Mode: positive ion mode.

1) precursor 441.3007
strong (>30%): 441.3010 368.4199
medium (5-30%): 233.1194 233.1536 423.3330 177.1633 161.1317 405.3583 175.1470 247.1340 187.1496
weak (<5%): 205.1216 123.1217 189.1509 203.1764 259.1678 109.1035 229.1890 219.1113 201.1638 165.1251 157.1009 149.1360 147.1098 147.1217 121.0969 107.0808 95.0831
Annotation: Unknown. Elutes at 2.0 min.

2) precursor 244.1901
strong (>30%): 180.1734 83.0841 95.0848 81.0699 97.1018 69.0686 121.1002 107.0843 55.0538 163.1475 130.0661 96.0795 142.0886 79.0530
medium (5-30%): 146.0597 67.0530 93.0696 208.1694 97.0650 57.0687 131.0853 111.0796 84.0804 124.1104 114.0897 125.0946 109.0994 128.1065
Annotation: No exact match. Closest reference: Brassylic acid, O=C(O)CCCCCCCCCCCC(=O)O ([M+H]+ 245.1747), shifted by -0.9840 (+HN -O). Ion C13H26NO3+, neutral C13H25NO3. Likely change: O replaced by NH (such as acid to amide). The formula is firmer than the structure. Elutes at 2.1 min.
Peaks: 55.0538 C4H7+; 57.0687 C4H9+; 67.0530 C5H7+; 69.0686 C5H9+; 79.0530 C6H7+; 81.0699 C6H9+; 83.0841 C6H11+; 84.0804 C5H10N+; 93.0696 C7H9+; 95.0848 C7H11+; 96.0795 C6H10N+; 97.0650 C6H9O+; 97.1018 C7H13+; 107.0843 C8H11+; 109.0994 C8H13+; 111.0796 C7H11O+; 114.0897 C6H12NO+; 121.1002 C9H13+; 124.1104 C8H14N+; 125.0946 C8H13O+; 128.1065 C7H14NO+; 131.0853 C10H11+; 163.1475 C12H19+; 180.1734 C12H22N+; 208.1694 C13H22NO+

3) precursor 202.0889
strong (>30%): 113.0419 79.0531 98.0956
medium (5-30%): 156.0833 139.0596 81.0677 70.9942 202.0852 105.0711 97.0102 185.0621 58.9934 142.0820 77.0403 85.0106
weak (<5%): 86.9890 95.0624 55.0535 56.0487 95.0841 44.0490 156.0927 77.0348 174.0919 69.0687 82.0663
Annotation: Ion formula C9H16NO2S+; adduct and structure open. Likely class: Carboxylic acids and derivatives. Elutes at 2.4 min.
Peaks: 55.0535 C4H7+; 58.9934 C2H3S+; 70.9942 C3H3S+; 77.0403 C3H9S+; 79.0531 C6H7+; 81.0677 C6H9+; 85.0106 C4H5S+; 86.9890 C3H3OS+; 97.0102 C5H5S+; 98.0956 C6H12N+; 113.0419 C6H9S+; 156.0833 C8H14NS+; 185.0621 C9H13O2S+

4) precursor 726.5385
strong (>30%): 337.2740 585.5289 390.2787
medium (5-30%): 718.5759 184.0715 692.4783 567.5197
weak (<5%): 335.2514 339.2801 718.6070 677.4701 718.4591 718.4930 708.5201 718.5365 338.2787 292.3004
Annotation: Ion formula C41H77NO7P+; adduct and structure open. Likely class: Glycerophospholipids. Elutes at 2.2 min.
Peaks: 184.0715 C5H15NO4P+

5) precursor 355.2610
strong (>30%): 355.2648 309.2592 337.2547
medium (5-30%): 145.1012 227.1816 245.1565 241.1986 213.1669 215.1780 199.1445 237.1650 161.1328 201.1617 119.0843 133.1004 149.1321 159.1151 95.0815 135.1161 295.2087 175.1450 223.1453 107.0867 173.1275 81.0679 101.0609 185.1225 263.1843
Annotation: Ion formula C24H35O2+; adduct and structure open. Likely class: Steroids and steroid derivatives. May be an in-source fragment. Elutes at 2.0 min.
Peaks: 81.0679 C6H9+; 101.0609 C5H9O2+; 107.0867 C8H11+; 119.0843 C9H11+; 133.1004 C10H13+; 135.1161 C10H15+; 145.1012 C11H13+; 149.1321 C11H17+; 159.1151 C12H15+; 161.1328 C12H17+; 175.1450 C13H19+; 199.1445 C15H19+; 201.1617 C15H21+; 215.1780 C16H23+; 223.1453 C17H19+; 237.1650 C18H21+; 309.2592 C23H33+; 355.2648 C24H35O2+ (precursor)

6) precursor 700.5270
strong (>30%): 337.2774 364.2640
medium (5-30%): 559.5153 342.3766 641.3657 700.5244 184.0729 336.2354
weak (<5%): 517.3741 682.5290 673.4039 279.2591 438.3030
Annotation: Ion formula C39H75NO7P+; adduct and structure open. Likely class: Glycerophospholipids. Elutes at 2.2 min.
Peaks: 559.5153 C34H72O3P+; 700.5244 C39H75NO7P+ (precursor)

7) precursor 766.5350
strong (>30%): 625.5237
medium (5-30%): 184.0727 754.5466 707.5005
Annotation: Precursor ion composition C43H77NO8P+; no structure assigned. Elutes at 2.2 min.
Peaks: 707.5005 C41H72O7P+

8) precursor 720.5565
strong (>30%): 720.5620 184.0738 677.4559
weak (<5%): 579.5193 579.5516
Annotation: Unassigned. Elutes at 2.2 min.

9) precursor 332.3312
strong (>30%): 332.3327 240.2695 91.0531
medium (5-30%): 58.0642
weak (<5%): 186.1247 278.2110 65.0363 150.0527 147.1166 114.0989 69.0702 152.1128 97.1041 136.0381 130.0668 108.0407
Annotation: [M]+ of C23H42N: Benzyl-dimethyl-tetradecylammonium, CCCCCCCCCCCCCC[N+](C)(C)Cc1ccccc1, or an isomer much like it. Likely class: Benzene and substituted derivatives. Elutes at 2.0 min.
Possible structures for C23H42N [M]+ (probability): Benzyl-dimethyl-tetradecylammonium, CCCCCCCCCCCCCC[N+](C)(C)Cc1ccccc1: 93%; other: 7%
Peaks: 58.0642 C3H8N+; 91.0531 C7H7+; 240.2695 C16H34N+; 332.3327 C23H42N+ (precursor)

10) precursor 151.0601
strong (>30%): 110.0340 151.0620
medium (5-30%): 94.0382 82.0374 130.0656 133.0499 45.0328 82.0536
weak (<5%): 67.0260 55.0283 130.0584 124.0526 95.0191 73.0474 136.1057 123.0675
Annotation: Ion formula C6H7N4O+; adduct and structure open. Likely class: Imidazopyrimidines. Elutes at 2.4 min.
Peaks: 45.0328 C2H5O+; 55.0283 C2H3N2+; 94.0382 C4H4N3+; 110.0340 C4H4N3O+; 133.0499 C6H5N4+; 151.0620 C6H7N4O+ (precursor)

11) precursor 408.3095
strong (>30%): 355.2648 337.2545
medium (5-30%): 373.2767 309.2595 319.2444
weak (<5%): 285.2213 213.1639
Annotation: Ion formula C24H42NO4+; adduct and structure open. This ion alone may not settle the call. Elutes at 2.0 min.
Peaks: 355.2648 C24H35O2+

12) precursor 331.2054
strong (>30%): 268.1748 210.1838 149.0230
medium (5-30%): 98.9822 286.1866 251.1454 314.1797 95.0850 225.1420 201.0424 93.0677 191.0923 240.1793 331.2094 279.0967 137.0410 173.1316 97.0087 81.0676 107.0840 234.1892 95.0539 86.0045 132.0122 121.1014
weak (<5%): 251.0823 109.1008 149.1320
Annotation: Ion formula C16H31N2O3S+; adduct and structure open. Likely class: Carboxylic acids and derivatives. Elutes at 2.4 min.
Peaks: 81.0676 C6H9+; 86.0045 C3H4NS+; 93.0677 C7H9+; 95.0850 C7H11+; 97.0087 C5H5S+; 107.0840 C8H11+; 109.1008 C8H13+; 121.1014 C9H13+; 132.0122 C4H6NO2S+; 137.0410 C8H9S+; 149.0230 C8H5O3+; 149.1320 C11H17+; 173.1316 C13H17+; 210.1838 C13H24NO+; 225.1420 C12H21N2S+; 234.1892 C12H28NOS+; 240.1793 C14H26NS+; 251.1454 C15H23OS+; 314.1797 C16H28NO3S+

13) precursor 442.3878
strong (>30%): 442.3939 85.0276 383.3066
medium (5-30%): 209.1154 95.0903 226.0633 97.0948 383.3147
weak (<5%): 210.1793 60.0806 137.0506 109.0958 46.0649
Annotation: Lipid: CAR 19:0 (C26H51NO4, [M+H]+). Elutes at 2.4 min.
Peaks: 60.0806 C3H10N+; 85.0276 C4H5O2+; 209.1154 C12H17O3+; 383.3147 C23H43O4+

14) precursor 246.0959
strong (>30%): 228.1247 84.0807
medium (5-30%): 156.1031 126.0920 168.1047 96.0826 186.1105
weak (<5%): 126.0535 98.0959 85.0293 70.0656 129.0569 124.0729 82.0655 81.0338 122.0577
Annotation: No confident match or formula. Elutes at 2.0 min.

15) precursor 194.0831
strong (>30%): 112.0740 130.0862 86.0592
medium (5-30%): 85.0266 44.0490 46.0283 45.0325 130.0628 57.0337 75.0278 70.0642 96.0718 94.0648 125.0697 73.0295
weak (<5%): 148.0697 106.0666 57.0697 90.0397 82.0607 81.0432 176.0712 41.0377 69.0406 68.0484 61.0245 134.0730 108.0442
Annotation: Ion C7H16NO3S+, likely [M+H]+ of C7H15NO3S; structure open. Elutes at 2.3 min.
Peaks: 44.0490 C2H6N+; 45.0325 C2H5O+; 46.0283 CH4NO+; 57.0337 C3H5O+; 70.0642 C4H8N+; 73.0295 C3H5O2+; 85.0266 C4H5O2+; 86.0592 C4H8NO+; 94.0648 C6H8N+; 112.0740 C6H10NO+; 130.0862 C6H12NO2+

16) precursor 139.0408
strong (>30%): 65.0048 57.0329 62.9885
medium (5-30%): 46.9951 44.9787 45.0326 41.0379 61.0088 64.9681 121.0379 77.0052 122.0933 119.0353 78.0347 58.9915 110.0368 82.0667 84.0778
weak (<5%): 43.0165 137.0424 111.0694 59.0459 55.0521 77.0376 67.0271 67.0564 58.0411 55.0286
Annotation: Ion C4H11O3S+, likely [M+H]+ of C4H10O3S; structure open. Elutes at 2.4 min.
Possible structures for C4H10O3S [M+H]+ (probability): 3-methylsulfinylpropane-1,2-diol, CS(=O)CC(O)CO (in silico): 8%; CC(O)C(O)[S+](C)[O-] (in silico): 5%; other: 87%
Peaks: 41.0379 C3H5+; 43.0165 C2H3O+; 44.9787 CHS+; 45.0326 C2H5O+; 46.9951 CH3S+; 57.0329 C3H5O+; 61.0088 C2H5S+; 62.9885 CH3OS+; 64.9681 HO2S+; 65.0048 CH5OS+; 77.0052 C2H5OS+

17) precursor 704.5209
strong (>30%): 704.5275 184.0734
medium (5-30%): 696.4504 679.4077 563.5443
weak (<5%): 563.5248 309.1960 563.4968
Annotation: Lipid: PC 30:1 (C38H74NO8P, [M+H]+). Elutes at 2.2 min.

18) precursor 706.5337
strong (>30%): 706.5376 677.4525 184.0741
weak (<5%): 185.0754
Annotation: phosphatidylcholine; PC 30:0; C38H76NO8P; [M+H]+. Elutes at 2.3 min.

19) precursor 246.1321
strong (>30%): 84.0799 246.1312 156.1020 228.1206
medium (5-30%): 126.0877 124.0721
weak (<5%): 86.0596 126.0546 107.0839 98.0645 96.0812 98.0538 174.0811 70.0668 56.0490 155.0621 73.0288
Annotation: Ion formula C11H20NO5+; adduct and structure open. Elutes at 1.9 min.
Peaks: 84.0799 C5H10N+; 156.1020 C8H14NO2+; 228.1206 C11H18NO4+; 246.1312 C11H20NO5+ (precursor)

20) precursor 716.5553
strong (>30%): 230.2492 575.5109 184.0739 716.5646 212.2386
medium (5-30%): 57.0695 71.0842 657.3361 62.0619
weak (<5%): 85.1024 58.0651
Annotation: Lipid: PC O-32:2 (C40H78NO7P, [M+H]+). Elutes at 2.2 min.
Peaks: 57.0695 C4H9+; 71.0842 C5H11+; 575.5109 C34H72O4P+

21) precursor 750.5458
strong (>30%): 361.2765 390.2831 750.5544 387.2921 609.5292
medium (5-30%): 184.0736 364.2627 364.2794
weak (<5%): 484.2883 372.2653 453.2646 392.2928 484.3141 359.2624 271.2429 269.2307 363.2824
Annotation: Formula only (level 4): ion C43H77NO7P+; adduct uncertain. Elutes at 2.1 min.
Peaks: 609.5292 C38H74O3P+

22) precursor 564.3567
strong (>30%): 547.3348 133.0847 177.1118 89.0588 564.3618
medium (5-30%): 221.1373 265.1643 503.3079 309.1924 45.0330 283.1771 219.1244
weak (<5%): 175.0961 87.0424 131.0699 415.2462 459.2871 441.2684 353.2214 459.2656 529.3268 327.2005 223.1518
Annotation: C24H50O13, [M+NH4]+: dodecaethylene glycol or an isomer (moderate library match). OCCOCCOCCOCCOCCOCCOCCOCCOCCOCCOCCOCCO. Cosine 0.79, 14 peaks. Elutes at 2.0 min.
Peaks: 87.0424 C4H7O2+; 89.0588 C4H9O2+; 131.0699 C6H11O3+; 133.0847 C6H13O3+; 175.0961 C8H15O4+; 177.1118 C8H17O4+; 221.1373 C10H21O5+; 265.1643 C12H25O6+; 547.3348 C24H51O13+; 564.3618 C24H54NO13+ (precursor)

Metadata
Preparation in this study: UPLC-QTOF-MS of vinegar, positive mode.
Study design: Metabolites in vinegar were profiled by UPLC-QTOF-MS.
Sample metadata: method: positive mode UPLC-QTOF; run type: pooled QC
Dataset: Analysis of metabolites in vinegar using UPLC-Qtof-MS
Accession: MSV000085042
